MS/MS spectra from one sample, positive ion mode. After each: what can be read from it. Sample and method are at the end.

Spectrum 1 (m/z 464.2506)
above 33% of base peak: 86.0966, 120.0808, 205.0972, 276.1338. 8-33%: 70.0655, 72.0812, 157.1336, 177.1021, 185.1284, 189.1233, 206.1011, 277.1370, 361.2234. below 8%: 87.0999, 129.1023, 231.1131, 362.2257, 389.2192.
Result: Likely formula C22H33N5O6 ([M+H]+, ion C22H34N5O6+). RT = 2.1 min.
Candidates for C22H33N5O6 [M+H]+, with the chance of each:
  0.16 CCC(C)C(NC(=O)C(C)NC(=O)CNC(=O)C(N)Cc1ccccc1)C(=O)NCC(=O)O (in silico)
  0.84 none of these

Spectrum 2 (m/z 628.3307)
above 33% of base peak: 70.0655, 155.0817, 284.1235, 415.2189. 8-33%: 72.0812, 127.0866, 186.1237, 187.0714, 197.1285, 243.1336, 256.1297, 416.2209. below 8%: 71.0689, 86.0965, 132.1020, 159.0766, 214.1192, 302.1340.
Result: Likely formula C27H45N7O10 ([M+H]+, ion C27H46N7O10+). Class: Carboxylic acids and derivatives. RT = 2.1 min

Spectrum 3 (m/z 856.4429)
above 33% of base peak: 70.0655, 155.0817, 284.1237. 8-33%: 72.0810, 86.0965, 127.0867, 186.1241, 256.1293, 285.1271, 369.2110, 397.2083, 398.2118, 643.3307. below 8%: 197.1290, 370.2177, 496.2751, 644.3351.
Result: Likely formula C37H61N9O14 ([M+H]+, ion C37H62N9O14+). Class: Carboxylic acids and derivatives. RT = 2.2 min

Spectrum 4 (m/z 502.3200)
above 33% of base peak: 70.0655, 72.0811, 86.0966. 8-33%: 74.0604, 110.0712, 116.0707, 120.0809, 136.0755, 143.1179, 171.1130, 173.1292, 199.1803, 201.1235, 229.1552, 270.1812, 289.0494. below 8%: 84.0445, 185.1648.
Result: Likely formula C23H43N5O7 ([M+H]+, ion C23H44N5O7+). RT = 2.3 min

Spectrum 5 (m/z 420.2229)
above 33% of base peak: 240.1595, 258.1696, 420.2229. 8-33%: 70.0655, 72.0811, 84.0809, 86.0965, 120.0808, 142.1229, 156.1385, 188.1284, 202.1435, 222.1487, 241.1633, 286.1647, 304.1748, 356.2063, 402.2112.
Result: C19H34NO9+ fits the precursor and fragments; [M+H]+ of C19H33NO9. Structure not assigned. RT = 2.0 min

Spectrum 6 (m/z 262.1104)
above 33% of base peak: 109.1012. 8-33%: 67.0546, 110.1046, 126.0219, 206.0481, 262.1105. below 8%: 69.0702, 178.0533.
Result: Likely formula C11H19NO4S ([M+H]+, ion C11H20NO4S+). RT = 1.5 min

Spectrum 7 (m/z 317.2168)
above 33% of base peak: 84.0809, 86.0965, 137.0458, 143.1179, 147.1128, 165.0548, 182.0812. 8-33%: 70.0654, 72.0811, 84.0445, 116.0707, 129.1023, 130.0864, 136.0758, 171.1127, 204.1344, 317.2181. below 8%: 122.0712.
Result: Likely formula C14H28N4O4 ([M+H]+, ion C14H29N4O4+). Class: Polypeptides. RT = 0.4 min.
Candidates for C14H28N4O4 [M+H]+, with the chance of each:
  0.06 glycylisoleucyllysine, CCC(C)C(NC(=O)CN)C(=O)NC(CCCCN)C(=O)O
  0.03 leucylglycyllysine, CC(C)CC(N)C(=O)NCC(=O)NC(CCCCN)C(=O)O
  0.03 isoleucylglycyllysine, CCC(C)C(N)C(=O)NCC(=O)NC(CCCCN)C(=O)O
  0.88 none of these

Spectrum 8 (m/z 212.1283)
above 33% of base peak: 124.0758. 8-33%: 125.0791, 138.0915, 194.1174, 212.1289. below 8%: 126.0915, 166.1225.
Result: The ion is C11H18NO3+. RT = 2.1 min

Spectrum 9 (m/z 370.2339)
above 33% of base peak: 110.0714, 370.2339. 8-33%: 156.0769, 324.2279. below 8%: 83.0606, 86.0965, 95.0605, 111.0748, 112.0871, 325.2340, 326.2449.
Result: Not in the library, but it fragments like a known compound (CCCCCCCCCCCC(=O)NC(Cc1c[nH]cn1)C(=O)O) offset by +31.9898 = +O2. So [M+H]+ of C18H31N3O5. Likely change: two more oxygens. The link is tentative. RT = 2.0 min

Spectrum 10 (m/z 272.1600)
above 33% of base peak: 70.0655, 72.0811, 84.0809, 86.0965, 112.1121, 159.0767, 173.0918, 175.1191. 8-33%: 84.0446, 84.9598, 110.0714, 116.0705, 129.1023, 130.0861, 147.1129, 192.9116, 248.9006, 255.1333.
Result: Likely formula C12H21N3O4 ([M+H]+, ion C12H22N3O4+). RT = 0.5 min.
Candidates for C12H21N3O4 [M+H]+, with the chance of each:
  0.07 Vazabitide A, CC(C)C(N)C(=O)NC(C(=O)O)C1CC(O)C2CN21
  0.03 CC=C(NC(=O)CNC(=O)C(N)C(C)CC)C(=O)O (in silico)
  0.90 none of these

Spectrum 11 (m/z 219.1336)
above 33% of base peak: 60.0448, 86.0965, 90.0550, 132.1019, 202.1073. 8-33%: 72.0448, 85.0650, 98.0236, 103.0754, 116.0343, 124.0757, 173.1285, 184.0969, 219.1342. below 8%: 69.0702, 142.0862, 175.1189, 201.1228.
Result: Likely formula C9H18N2O4 ([M+H]+, ion C9H19N2O4+). Class: Carboxylic acids and derivatives. RT = 0.6 min.
Candidates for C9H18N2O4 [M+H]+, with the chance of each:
  0.47 Pantothenamide, CC(C)(CO)C(O)C(=O)NCCC(N)=O
  0.04 CC(C)(CN)C(O)C(=O)NCCC(=O)O
  0.49 none of these

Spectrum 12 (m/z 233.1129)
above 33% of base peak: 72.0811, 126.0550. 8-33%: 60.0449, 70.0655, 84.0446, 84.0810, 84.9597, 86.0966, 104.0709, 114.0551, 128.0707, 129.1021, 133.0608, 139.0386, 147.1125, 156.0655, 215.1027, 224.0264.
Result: Likely formula C9H16N2O5 ([M+H]+, ion C9H17N2O5+). RT = 0.3 min

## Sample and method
Source: Mus musculus
Acquired on: Q Exactive
Study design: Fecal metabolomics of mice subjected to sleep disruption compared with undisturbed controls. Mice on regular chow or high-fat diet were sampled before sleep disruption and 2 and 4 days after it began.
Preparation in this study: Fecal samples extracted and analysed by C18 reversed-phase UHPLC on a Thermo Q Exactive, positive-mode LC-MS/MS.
Medium: high-fat diet
Latitude and longitude as deposited: 42.06 N, 87.67 W
Treatment: sleep disruption
Time: day 4 of sleep disruption
Material: feces
Method: C18 RP UHPLC, Q Exactive, positive mode
Strain: C57BL/6N
Study: ONR MouseStudy
MassIVE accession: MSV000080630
